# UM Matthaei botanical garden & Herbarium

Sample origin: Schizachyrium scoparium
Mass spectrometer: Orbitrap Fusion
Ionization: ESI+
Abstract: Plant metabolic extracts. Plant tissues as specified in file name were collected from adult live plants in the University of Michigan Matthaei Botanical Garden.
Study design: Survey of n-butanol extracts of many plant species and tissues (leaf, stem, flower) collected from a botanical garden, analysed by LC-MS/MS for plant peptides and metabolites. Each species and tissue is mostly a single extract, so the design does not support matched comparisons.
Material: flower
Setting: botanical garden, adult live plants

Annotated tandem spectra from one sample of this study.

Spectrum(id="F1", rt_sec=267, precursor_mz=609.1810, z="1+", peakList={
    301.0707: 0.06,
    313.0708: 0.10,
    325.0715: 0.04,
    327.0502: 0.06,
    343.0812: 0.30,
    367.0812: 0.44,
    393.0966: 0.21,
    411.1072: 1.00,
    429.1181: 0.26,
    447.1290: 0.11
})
Ion C28H33O15+, likely [M+H]+ of C28H32O15; structure open. Likely class: Flavonoids.
Annotated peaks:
m/z 447.1290 C22H23O10+
m/z 429.1181 C22H21O9+
m/z 411.1072 C22H19O8+
m/z 367.0812 C20H15O7+
m/z 343.0812 C18H15O7+
m/z 327.0502 C17H11O7+
m/z 325.0715 C18H13O6+
m/z 313.0708 C17H13O6+
m/z 301.0707 C16H13O6+

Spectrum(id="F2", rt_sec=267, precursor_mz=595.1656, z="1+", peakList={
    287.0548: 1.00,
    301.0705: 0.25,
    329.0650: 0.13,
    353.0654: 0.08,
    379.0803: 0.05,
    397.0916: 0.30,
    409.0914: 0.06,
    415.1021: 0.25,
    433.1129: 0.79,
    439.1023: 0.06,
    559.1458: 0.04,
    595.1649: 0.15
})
The ion is C27H31O15+.
Annotated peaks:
m/z 595.1649 C27H31O15+ precursor
m/z 559.1458 C27H27O13+
m/z 433.1129 C21H21O10+
m/z 415.1021 C21H19O9+
m/z 397.0916 C21H17O8+
m/z 353.0654 C19H13O7+
m/z 329.0650 C17H13O7+
m/z 301.0705 C16H13O6+
m/z 287.0548 C15H11O6+

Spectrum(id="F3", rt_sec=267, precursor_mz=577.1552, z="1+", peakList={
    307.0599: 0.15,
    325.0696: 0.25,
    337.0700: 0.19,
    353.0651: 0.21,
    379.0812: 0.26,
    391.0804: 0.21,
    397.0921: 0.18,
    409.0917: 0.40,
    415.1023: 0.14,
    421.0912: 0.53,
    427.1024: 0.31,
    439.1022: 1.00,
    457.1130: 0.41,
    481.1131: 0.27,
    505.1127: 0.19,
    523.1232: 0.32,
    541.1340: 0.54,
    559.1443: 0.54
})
The ion is C27H29O14+.
Annotated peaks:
m/z 559.1443 C27H27O13+
m/z 541.1340 C27H25O12+
m/z 523.1232 C27H23O11+
m/z 505.1127 C27H21O10+
m/z 481.1131 C25H21O10+
m/z 457.1130 C23H21O10+
m/z 439.1022 C23H19O9+
m/z 427.1024 C22H19O9+
m/z 415.1023 C21H19O9+
m/z 409.0917 C22H17O8+
m/z 397.0921 C21H17O8+
m/z 379.0812 C21H15O7+
m/z 353.0651 C19H13O7+
m/z 337.0700 C19H13O6+
m/z 325.0696 C18H13O6+
m/z 307.0599 C18H11O5+

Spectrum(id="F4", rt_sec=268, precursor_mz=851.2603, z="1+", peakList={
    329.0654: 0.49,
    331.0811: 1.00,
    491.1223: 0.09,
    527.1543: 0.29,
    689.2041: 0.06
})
Ion C39H47O21+, likely [M+H]+ of C39H46O21; structure open. Likely class: Flavonoids.
Annotated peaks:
m/z 527.1543 C27H27O11+
m/z 491.1223 C16H27O17+
m/z 331.0811 C17H15O7+
m/z 329.0654 C17H13O7+

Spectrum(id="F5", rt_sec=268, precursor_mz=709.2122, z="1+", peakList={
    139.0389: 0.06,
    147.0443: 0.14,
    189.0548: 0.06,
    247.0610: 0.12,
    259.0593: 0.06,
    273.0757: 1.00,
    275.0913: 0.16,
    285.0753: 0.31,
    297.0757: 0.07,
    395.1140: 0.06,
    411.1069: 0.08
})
Ion C36H37O15+, likely [M+H]+ of C36H36O15; structure open. Likely class: Flavonoids.
Annotated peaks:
m/z 411.1069 C22H19O8+
m/z 395.1140 C22H19O7+
m/z 297.0757 C17H13O5+
m/z 285.0753 C16H13O5+
m/z 275.0913 C15H15O5+
m/z 273.0757 C15H13O5+
m/z 259.0593 C14H11O5+
m/z 247.0610 C13H11O5+
m/z 189.0548 C11H9O3+
m/z 147.0443 C9H7O2+
m/z 139.0389 C7H7O3+
Candidates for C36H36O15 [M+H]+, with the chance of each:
OCC1OC(Oc2cc(O)cc3c2C(c2c(O)cc(O)c4c2OC(c2ccc(O)c(O)c2)CC4)CC(c2ccc(O)c(O)c2)O3)C(O)C(O)C1O (in silico) 0.12
something else 0.88

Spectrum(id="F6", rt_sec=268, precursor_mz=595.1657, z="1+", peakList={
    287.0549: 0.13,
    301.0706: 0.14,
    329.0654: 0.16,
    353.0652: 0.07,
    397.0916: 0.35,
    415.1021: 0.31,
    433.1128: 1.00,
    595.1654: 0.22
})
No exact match. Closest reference: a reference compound, O=c1cc(-c2ccc(O)c(O)c2)oc2c(C3OC(CO)C(O)C(O)C3OC3OC(CO)C(O)C(O)C3O)c(O)cc(O)c12 ([M+H]+ 611.1607), shifted by -15.9949 (-O). So [M+H]+ of C27H30O15. Treat the relationship as a lead only.
Annotated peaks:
m/z 595.1654 C27H31O15+ precursor
m/z 433.1128 C21H21O10+
m/z 415.1021 C21H19O9+
m/z 397.0916 C21H17O8+
m/z 353.0652 C19H13O7+
m/z 329.0654 C17H13O7+
m/z 301.0706 C16H13O6+
m/z 287.0549 C15H11O6+

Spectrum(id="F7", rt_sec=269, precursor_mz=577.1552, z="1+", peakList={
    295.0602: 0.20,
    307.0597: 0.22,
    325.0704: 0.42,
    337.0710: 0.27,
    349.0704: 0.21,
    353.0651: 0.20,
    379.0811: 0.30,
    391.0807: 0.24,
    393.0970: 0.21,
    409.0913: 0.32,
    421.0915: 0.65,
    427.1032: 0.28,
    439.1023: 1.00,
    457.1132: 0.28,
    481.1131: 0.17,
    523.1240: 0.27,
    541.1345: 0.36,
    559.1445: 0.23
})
Level 3: related to the [M+H]+ ion of 5,7-dihydroxy-3-(4-hydroxyphenyl)-6,8-bis[3,4,5-trihydroxy-6-(hydroxymethyl)oxan-2-yl]chromen-4-one, O=c1c(-c2ccc(O)cc2)coc2c(C3OC(CO)C(O)C(O)C3O)c(O)c(C3OC(CO)C(O)C(O)C3O)c(O)c12, with -H2O (-18.0106 Da). Ion formula C27H29O14+. The scaffold is a hypothesis.
Annotated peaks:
m/z 559.1445 C27H27O13+
m/z 541.1345 C27H25O12+
m/z 523.1240 C27H23O11+
m/z 481.1131 C25H21O10+
m/z 457.1132 C23H21O10+
m/z 439.1023 C23H19O9+
m/z 427.1032 C22H19O9+
m/z 409.0913 C22H17O8+
m/z 379.0811 C21H15O7+
m/z 349.0704 C20H13O6+
m/z 337.0710 C19H13O6+
m/z 325.0704 C18H13O6+
m/z 307.0597 C18H11O5+
m/z 295.0602 C17H11O5+

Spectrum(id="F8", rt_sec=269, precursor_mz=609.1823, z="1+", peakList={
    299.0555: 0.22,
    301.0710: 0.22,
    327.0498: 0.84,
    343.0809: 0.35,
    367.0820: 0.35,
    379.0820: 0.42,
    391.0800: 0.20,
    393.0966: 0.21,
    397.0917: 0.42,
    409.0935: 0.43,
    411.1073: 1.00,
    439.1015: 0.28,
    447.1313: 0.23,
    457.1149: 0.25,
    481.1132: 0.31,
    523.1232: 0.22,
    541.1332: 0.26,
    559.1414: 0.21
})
Ion C28H33O15+, likely [M+H]+ of C28H32O15; structure open.
Annotated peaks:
m/z 541.1332 C27H25O12+
m/z 523.1232 C27H23O11+
m/z 481.1132 C25H21O10+
m/z 457.1149 C23H21O10+
m/z 447.1313 C22H23O10+
m/z 411.1073 C22H19O8+
m/z 397.0917 C21H17O8+
m/z 367.0820 C20H15O7+
m/z 343.0809 C18H15O7+
m/z 327.0498 C17H11O7+
m/z 301.0710 C16H13O6+
m/z 299.0555 C16H11O6+

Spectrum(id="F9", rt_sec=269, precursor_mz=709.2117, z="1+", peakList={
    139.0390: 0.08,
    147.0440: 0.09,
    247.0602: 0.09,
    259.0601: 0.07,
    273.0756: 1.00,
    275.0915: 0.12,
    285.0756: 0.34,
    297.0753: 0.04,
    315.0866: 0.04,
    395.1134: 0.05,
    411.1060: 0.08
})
Ion C36H37O15+, likely [M+H]+ of C36H36O15; structure open.
Annotated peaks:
m/z 411.1060 C22H19O8+
m/z 395.1134 C22H19O7+
m/z 315.0866 C17H15O6+
m/z 297.0753 C17H13O5+
m/z 285.0756 C16H13O5+
m/z 275.0915 C15H15O5+
m/z 273.0756 C15H13O5+
m/z 259.0601 C14H11O5+
m/z 247.0602 C13H11O5+
m/z 147.0440 C9H7O2+
m/z 139.0390 C7H7O3+
Candidates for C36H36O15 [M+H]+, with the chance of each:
OCC1OC(Oc2cc(O)cc3c2C(c2c(O)cc(O)c4c2OC(c2ccc(O)c(O)c2)CC4)CC(c2ccc(O)c(O)c2)O3)C(O)C(O)C1O (in silico) 0.12
something else 0.88

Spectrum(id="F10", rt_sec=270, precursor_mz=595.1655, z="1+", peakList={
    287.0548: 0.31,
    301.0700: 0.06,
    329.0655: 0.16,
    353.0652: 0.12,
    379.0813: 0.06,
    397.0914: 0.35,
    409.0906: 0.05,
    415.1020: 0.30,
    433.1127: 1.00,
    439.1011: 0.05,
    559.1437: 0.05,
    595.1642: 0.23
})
The ion is C27H31O15+.
Annotated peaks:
m/z 595.1642 C27H31O15+ precursor
m/z 559.1437 C27H27O13+
m/z 433.1127 C21H21O10+
m/z 415.1020 C21H19O9+
m/z 397.0914 C21H17O8+
m/z 353.0652 C19H13O7+
m/z 329.0655 C17H13O7+
m/z 301.0700 C16H13O6+
m/z 287.0548 C15H11O6+

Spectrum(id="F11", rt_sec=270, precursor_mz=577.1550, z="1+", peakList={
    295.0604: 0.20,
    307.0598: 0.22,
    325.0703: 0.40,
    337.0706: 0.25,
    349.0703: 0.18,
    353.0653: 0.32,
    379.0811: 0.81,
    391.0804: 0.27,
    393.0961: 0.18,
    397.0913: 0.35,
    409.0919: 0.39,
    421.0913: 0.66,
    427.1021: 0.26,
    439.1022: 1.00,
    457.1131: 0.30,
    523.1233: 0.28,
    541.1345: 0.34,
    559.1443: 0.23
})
The ion is C27H29O14+.
Annotated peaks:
m/z 559.1443 C27H27O13+
m/z 541.1345 C27H25O12+
m/z 523.1233 C27H23O11+
m/z 457.1131 C23H21O10+
m/z 439.1022 C23H19O9+
m/z 427.1021 C22H19O9+
m/z 409.0919 C22H17O8+
m/z 397.0913 C21H17O8+
m/z 393.0961 C22H17O7+
m/z 379.0811 C21H15O7+
m/z 353.0653 C19H13O7+
m/z 349.0703 C20H13O6+
m/z 337.0706 C19H13O6+
m/z 325.0703 C18H13O6+
m/z 307.0598 C18H11O5+
m/z 295.0604 C17H11O5+

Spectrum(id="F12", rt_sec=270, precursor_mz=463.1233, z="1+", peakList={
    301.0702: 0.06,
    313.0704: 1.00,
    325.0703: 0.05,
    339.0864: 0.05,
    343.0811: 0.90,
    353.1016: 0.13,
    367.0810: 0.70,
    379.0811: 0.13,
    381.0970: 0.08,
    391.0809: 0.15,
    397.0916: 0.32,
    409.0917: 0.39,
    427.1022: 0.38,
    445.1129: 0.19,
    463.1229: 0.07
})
The ion is C22H23O11+. Likely class: Flavonoids.
Annotated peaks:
m/z 463.1229 C22H23O11+ precursor
m/z 445.1129 C22H21O10+
m/z 427.1022 C22H19O9+
m/z 409.0917 C22H17O8+
m/z 397.0916 C21H17O8+
m/z 391.0809 C22H15O7+
m/z 381.0970 C21H17O7+
m/z 379.0811 C21H15O7+
m/z 367.0810 C20H15O7+
m/z 353.1016 C20H17O6+
m/z 343.0811 C18H15O7+
m/z 339.0864 C19H15O6+
m/z 325.0703 C18H13O6+
m/z 313.0704 C17H13O6+
m/z 301.0702 C16H13O6+

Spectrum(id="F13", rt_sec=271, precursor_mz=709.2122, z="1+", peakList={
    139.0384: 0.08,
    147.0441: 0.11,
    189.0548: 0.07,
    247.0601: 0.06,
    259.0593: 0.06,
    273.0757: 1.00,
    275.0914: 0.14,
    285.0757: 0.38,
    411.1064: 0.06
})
Ion C36H37O15+, likely [M+H]+ of C36H36O15; structure open. Likely class: Flavonoids.
Annotated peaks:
m/z 411.1064 C22H19O8+
m/z 285.0757 C16H13O5+
m/z 275.0914 C15H15O5+
m/z 273.0757 C15H13O5+
m/z 259.0593 C14H11O5+
m/z 247.0601 C13H11O5+
m/z 189.0548 C11H9O3+
m/z 147.0441 C9H7O2+
m/z 139.0384 C7H7O3+
Candidates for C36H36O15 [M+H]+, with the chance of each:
OCC1OC(Oc2cc(O)cc3c2C(c2c(O)cc(O)c4c2OC(c2ccc(O)c(O)c2)CC4)CC(c2ccc(O)c(O)c2)O3)C(O)C(O)C1O (in silico) 0.12
something else 0.88

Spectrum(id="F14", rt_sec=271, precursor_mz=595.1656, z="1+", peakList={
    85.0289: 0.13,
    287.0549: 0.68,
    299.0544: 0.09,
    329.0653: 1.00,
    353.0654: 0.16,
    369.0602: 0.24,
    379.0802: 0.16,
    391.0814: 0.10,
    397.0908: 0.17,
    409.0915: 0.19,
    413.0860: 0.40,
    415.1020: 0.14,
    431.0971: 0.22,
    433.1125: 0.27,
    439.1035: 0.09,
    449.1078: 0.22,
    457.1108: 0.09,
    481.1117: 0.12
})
The ion is C27H31O15+.
Annotated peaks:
m/z 481.1117 C25H21O10+
m/z 449.1078 C21H21O11+
m/z 433.1125 C21H21O10+
m/z 431.0971 C21H19O10+
m/z 415.1020 C21H19O9+
m/z 413.0860 C21H17O9+
m/z 397.0908 C21H17O8+
m/z 369.0602 C19H13O8+
m/z 353.0654 C19H13O7+
m/z 329.0653 C17H13O7+
m/z 299.0544 C16H11O6+
m/z 287.0549 C15H11O6+
m/z 85.0289 C4H5O2+

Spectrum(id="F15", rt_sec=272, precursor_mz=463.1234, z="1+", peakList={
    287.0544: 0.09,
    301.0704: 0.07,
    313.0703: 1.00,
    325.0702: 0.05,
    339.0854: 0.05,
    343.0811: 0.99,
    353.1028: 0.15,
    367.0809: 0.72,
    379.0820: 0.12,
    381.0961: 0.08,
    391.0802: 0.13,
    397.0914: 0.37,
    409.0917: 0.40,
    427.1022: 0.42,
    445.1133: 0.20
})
The ion is C22H23O11+. Likely class: Flavonoids.
Annotated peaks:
m/z 445.1133 C22H21O10+
m/z 427.1022 C22H19O9+
m/z 409.0917 C22H17O8+
m/z 397.0914 C21H17O8+
m/z 391.0802 C22H15O7+
m/z 381.0961 C21H17O7+
m/z 379.0820 C21H15O7+
m/z 367.0809 C20H15O7+
m/z 353.1028 C20H17O6+
m/z 343.0811 C18H15O7+
m/z 339.0854 C19H15O6+
m/z 325.0702 C18H13O6+
m/z 313.0703 C17H13O6+
m/z 301.0704 C16H13O6+
m/z 287.0544 C15H11O6+

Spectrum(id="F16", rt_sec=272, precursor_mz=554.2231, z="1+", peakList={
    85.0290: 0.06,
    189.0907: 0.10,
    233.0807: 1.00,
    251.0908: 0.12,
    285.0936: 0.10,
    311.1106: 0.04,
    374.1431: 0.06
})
Ion C26H36NO12+, likely [M+NH4]+ of C26H32O12; structure open.
Annotated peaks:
m/z 251.0908 C13H15O5+
m/z 233.0807 C13H13O4+
m/z 189.0907 C12H13O2+
m/z 85.0290 C4H5O2+

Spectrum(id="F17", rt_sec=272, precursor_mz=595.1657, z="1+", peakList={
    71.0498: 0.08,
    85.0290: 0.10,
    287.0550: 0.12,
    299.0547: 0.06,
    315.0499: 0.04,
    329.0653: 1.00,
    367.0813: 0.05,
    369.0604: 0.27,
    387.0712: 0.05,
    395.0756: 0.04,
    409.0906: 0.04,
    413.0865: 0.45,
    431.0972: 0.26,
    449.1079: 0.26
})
The ion is C27H31O15+.
Annotated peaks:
m/z 449.1079 C21H21O11+
m/z 431.0972 C21H19O10+
m/z 413.0865 C21H17O9+
m/z 387.0712 C19H15O9+
m/z 369.0604 C19H13O8+
m/z 367.0813 C20H15O7+
m/z 329.0653 C17H13O7+
m/z 315.0499 C16H11O7+
m/z 299.0547 C16H11O6+
m/z 287.0550 C15H11O6+
m/z 85.0290 C4H5O2+
m/z 71.0498 C4H7O+

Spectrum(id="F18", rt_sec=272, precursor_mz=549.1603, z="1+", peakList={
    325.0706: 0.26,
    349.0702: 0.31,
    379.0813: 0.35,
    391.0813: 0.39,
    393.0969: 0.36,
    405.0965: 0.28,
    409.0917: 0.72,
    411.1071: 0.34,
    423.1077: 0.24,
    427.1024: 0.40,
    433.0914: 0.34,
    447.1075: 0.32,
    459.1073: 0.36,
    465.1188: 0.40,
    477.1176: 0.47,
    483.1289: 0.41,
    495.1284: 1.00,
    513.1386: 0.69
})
Ion C26H29O13+, likely [M+H]+ of C26H28O13; structure open. Likely class: Flavonoids.
Annotated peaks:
m/z 513.1386 C26H25O11+
m/z 495.1284 C26H23O10+
m/z 483.1289 C25H23O10+
m/z 477.1176 C26H21O9+
m/z 465.1188 C25H21O9+
m/z 459.1073 C26H19O8+
m/z 447.1075 C25H19O8+
m/z 433.0914 C24H17O8+
m/z 427.1024 C22H19O9+
m/z 423.1077 C23H19O8+
m/z 411.1071 C22H19O8+
m/z 405.0965 C23H17O7+
m/z 325.0706 C18H13O6+

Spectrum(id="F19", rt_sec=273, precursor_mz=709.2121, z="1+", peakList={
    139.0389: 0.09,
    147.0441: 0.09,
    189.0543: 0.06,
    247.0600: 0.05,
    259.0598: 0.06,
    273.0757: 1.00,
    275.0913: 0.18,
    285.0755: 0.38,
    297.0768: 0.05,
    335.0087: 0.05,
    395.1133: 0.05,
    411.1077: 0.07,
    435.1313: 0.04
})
Ion C36H37O15+, likely [M+H]+ of C36H36O15; structure open. Likely class: Flavonoids.
Annotated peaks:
m/z 411.1077 C22H19O8+
m/z 395.1133 C22H19O7+
m/z 335.0087 C7H11O15+
m/z 297.0768 C17H13O5+
m/z 285.0755 C16H13O5+
m/z 275.0913 C15H15O5+
m/z 273.0757 C15H13O5+
m/z 259.0598 C14H11O5+
m/z 247.0600 C13H11O5+
m/z 189.0543 C11H9O3+
m/z 147.0441 C9H7O2+
m/z 139.0389 C7H7O3+
Candidates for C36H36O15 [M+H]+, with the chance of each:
OCC1OC(Oc2cc(O)cc3c2C(c2c(O)cc(O)c4c2OC(c2ccc(O)c(O)c2)CC4)CC(c2ccc(O)c(O)c2)O3)C(O)C(O)C1O (in silico) 0.12
something else 0.88

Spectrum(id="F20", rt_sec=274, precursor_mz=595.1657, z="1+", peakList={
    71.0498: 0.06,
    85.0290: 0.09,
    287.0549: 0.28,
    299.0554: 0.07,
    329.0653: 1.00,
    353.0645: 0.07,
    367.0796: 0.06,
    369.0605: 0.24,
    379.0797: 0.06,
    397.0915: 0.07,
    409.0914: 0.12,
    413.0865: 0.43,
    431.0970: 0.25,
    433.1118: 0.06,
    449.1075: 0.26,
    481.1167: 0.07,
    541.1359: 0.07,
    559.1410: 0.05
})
The ion is C27H31O15+.
Annotated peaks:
m/z 541.1359 C27H25O12+
m/z 481.1167 C18H25O15+
m/z 449.1075 C21H21O11+
m/z 433.1118 C21H21O10+
m/z 431.0970 C21H19O10+
m/z 413.0865 C21H17O9+
m/z 397.0915 C21H17O8+
m/z 369.0605 C19H13O8+
m/z 353.0645 C19H13O7+
m/z 329.0653 C17H13O7+
m/z 299.0554 C16H11O6+
m/z 287.0549 C15H11O6+
m/z 85.0290 C4H5O2+
m/z 71.0498 C4H7O+

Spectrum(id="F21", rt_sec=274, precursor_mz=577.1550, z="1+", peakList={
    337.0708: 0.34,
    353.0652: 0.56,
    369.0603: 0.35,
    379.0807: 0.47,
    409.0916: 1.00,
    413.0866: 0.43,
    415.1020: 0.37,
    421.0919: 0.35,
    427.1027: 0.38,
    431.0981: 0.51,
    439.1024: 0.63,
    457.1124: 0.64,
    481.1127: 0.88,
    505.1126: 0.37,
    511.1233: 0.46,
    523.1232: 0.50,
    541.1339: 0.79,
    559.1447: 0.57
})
The ion is C27H29O14+.
Annotated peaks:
m/z 559.1447 C27H27O13+
m/z 541.1339 C27H25O12+
m/z 523.1232 C27H23O11+
m/z 511.1233 C26H23O11+
m/z 505.1126 C27H21O10+
m/z 481.1127 C25H21O10+
m/z 457.1124 C23H21O10+
m/z 439.1024 C23H19O9+
m/z 431.0981 C21H19O10+
m/z 427.1027 C22H19O9+
m/z 415.1020 C21H19O9+
m/z 413.0866 C21H17O9+
m/z 409.0916 C22H17O8+
m/z 379.0807 C21H15O7+
m/z 369.0603 C19H13O8+
m/z 353.0652 C19H13O7+
m/z 337.0708 C19H13O6+
Candidates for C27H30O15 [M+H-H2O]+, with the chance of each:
Vicenin 2, O=c1cc(-c2ccc(O)cc2)oc2c(C3OC(CO)C(O)C(O)C3O)c(O)c(C3OC(CO)C(O)C(O)C3O)c(O)c12 0.20
O=c1c(-c2ccc(O)cc2)coc2c(C3OC(CO)C(O)C(O)C3O)c(O)c(C3OC(CO)C(O)C(O)C3O)c(O)c12 0.06
something else 0.74

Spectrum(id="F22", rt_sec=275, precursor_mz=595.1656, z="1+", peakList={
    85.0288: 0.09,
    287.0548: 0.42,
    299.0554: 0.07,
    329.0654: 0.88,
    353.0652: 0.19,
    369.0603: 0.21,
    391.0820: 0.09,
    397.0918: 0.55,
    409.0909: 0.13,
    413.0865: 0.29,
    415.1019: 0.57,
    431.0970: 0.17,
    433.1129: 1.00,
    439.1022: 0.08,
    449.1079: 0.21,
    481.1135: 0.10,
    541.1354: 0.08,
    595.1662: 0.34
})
The ion is C27H31O15+.
Annotated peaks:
m/z 595.1662 C27H31O15+ precursor
m/z 541.1354 C27H25O12+
m/z 481.1135 C25H21O10+
m/z 449.1079 C21H21O11+
m/z 433.1129 C21H21O10+
m/z 431.0970 C21H19O10+
m/z 415.1019 C21H19O9+
m/z 413.0865 C21H17O9+
m/z 397.0918 C21H17O8+
m/z 369.0603 C19H13O8+
m/z 353.0652 C19H13O7+
m/z 329.0654 C17H13O7+
m/z 299.0554 C16H11O6+
m/z 287.0548 C15H11O6+
m/z 85.0288 C4H5O2+

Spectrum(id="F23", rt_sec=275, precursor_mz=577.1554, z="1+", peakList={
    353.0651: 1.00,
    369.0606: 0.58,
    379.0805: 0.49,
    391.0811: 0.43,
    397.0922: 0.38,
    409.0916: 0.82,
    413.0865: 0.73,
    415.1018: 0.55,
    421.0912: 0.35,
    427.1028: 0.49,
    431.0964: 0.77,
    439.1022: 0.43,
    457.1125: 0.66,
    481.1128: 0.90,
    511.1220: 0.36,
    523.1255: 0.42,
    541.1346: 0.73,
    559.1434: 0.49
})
Ion C27H29O14+, likely [M+H]+ of C27H28O14; structure open. Likely class: Flavonoids.
Annotated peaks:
m/z 559.1434 C27H27O13+
m/z 541.1346 C27H25O12+
m/z 523.1255 C27H23O11+
m/z 511.1220 C26H23O11+
m/z 481.1128 C25H21O10+
m/z 457.1125 C23H21O10+
m/z 439.1022 C23H19O9+
m/z 431.0964 C21H19O10+
m/z 427.1028 C22H19O9+
m/z 415.1018 C21H19O9+
m/z 413.0865 C21H17O9+
m/z 409.0916 C22H17O8+
m/z 397.0922 C21H17O8+
m/z 379.0805 C21H15O7+
m/z 369.0606 C19H13O8+
m/z 353.0651 C19H13O7+

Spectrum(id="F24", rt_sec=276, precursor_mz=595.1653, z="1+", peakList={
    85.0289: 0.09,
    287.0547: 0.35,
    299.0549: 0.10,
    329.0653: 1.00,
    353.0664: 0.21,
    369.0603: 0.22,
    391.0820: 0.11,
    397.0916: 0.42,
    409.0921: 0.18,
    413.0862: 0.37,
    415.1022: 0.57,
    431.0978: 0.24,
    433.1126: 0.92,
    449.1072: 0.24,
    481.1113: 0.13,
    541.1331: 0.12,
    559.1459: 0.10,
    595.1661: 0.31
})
The ion is C27H31O15+.
Annotated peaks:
m/z 595.1661 C27H31O15+ precursor
m/z 559.1459 C27H27O13+
m/z 541.1331 C27H25O12+
m/z 481.1113 C25H21O10+
m/z 449.1072 C21H21O11+
m/z 433.1126 C21H21O10+
m/z 431.0978 C21H19O10+
m/z 415.1022 C21H19O9+
m/z 413.0862 C21H17O9+
m/z 397.0916 C21H17O8+
m/z 369.0603 C19H13O8+
m/z 353.0664 C19H13O7+
m/z 329.0653 C17H13O7+
m/z 299.0549 C16H11O6+
m/z 287.0547 C15H11O6+
m/z 85.0289 C4H5O2+

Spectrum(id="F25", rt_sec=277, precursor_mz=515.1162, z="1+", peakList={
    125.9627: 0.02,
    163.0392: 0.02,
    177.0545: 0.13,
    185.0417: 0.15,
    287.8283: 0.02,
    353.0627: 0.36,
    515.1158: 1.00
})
Ion C23H24NaO12+, likely [M+Na]+ of C23H24O12; structure open.
Annotated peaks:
m/z 515.1158 C23H24NaO12+ precursor
m/z 353.0627 C17H14NaO7+
m/z 185.0417 C6H10NaO5+
m/z 177.0545 C10H9O3+
m/z 163.0392 C9H7O3+

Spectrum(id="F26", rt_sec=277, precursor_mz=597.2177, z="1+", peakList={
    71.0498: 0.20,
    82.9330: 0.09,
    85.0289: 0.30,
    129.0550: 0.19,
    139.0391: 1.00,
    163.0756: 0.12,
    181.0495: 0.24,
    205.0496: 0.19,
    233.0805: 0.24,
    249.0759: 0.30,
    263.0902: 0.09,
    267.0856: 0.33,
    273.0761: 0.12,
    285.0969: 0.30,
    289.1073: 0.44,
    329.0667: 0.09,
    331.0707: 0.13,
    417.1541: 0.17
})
Ion C28H37O14+, likely [M+H]+ of C28H36O14; structure open.
Annotated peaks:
m/z 417.1541 C22H25O8+
m/z 329.0667 C17H13O7+
m/z 289.1073 C16H17O5+
m/z 285.0969 C13H17O7+
m/z 273.0761 C15H13O5+
m/z 267.0856 C13H15O6+
m/z 249.0759 C13H13O5+
m/z 233.0805 C13H13O4+
m/z 205.0496 C11H9O4+
m/z 181.0495 C9H9O4+
m/z 163.0756 C10H11O2+
m/z 139.0391 C7H7O3+
m/z 129.0550 C6H9O3+
m/z 85.0289 C4H5O2+
m/z 71.0498 C4H7O+
Candidates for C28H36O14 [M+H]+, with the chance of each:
COc1ccc(C2CCc3c(O)cc(OC4OC(COC5OC(C)C(O)C(O)C5O)C(O)C(O)C4O)cc3O2)cc1O 0.44
COc1cc(C2CCc3c(O)cc(OC4OC(COC5OC(C)C(O)C(O)C5O)C(O)C(O)C4O)cc3O2)ccc1O (in silico) 0.04
COc1ccc(C2CCc3c(cc(O)cc3OC3OC(COC4OC(C)C(O)C(O)C4O)C(O)C(O)C3O)O2)cc1O (in silico) 0.03
something else 0.49

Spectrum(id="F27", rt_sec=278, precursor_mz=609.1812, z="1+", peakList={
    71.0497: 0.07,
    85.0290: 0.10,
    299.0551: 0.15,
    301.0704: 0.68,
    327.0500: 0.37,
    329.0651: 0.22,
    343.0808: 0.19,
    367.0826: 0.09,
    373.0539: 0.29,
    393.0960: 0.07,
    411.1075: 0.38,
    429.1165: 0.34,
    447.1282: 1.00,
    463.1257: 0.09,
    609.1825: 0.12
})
Ion C28H33O15+, likely [M+H]+ of C28H32O15; structure open.
Annotated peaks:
m/z 609.1825 C28H33O15+ precursor
m/z 463.1257 C22H23O11+
m/z 447.1282 C22H23O10+
m/z 429.1165 C22H21O9+
m/z 411.1075 C22H19O8+
m/z 373.0539 C18H13O9+
m/z 367.0826 C20H15O7+
m/z 343.0808 C18H15O7+
m/z 329.0651 C17H13O7+
m/z 327.0500 C17H11O7+
m/z 301.0704 C16H13O6+
m/z 299.0551 C16H11O6+
m/z 85.0290 C4H5O2+
m/z 71.0497 C4H7O+

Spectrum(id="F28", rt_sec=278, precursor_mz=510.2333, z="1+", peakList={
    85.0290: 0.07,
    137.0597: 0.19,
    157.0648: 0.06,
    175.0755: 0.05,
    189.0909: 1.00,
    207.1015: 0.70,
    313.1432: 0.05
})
Ion C25H36NO10+, likely [M+NH4]+ of C25H32O10; structure open.
Annotated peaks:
m/z 313.1432 C19H21O4+
m/z 207.1015 C12H15O3+
m/z 189.0909 C12H13O2+
m/z 175.0755 C11H11O2+
m/z 157.0648 C11H9O+
m/z 137.0597 C8H9O2+
m/z 85.0290 C4H5O2+
Candidates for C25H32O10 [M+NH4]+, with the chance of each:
COc1cc(C2c3cc(O)ccc3CC(CO)C2COC2OC(CO)C(O)C(O)C2O)ccc1O 0.06
Schizandriside, COc1cc(C2c3cc(O)c(OC)cc3CC(CO)C2COC2OCC(O)C(O)C2O)ccc1O 0.04
something else 0.90

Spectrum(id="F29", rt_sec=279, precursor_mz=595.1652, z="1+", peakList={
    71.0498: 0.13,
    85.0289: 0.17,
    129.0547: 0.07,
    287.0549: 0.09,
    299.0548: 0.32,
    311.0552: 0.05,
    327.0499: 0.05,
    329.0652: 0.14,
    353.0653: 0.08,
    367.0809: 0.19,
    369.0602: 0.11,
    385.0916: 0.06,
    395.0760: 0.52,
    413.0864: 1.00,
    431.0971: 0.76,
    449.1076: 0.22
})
The ion is C27H31O15+.
Annotated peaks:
m/z 449.1076 C21H21O11+
m/z 431.0971 C21H19O10+
m/z 413.0864 C21H17O9+
m/z 385.0916 C20H17O8+
m/z 369.0602 C19H13O8+
m/z 367.0809 C20H15O7+
m/z 353.0653 C19H13O7+
m/z 329.0652 C17H13O7+
m/z 327.0499 C17H11O7+
m/z 311.0552 C17H11O6+
m/z 299.0548 C16H11O6+
m/z 287.0549 C15H11O6+
m/z 129.0547 C6H9O3+
m/z 85.0289 C4H5O2+
m/z 71.0498 C4H7O+
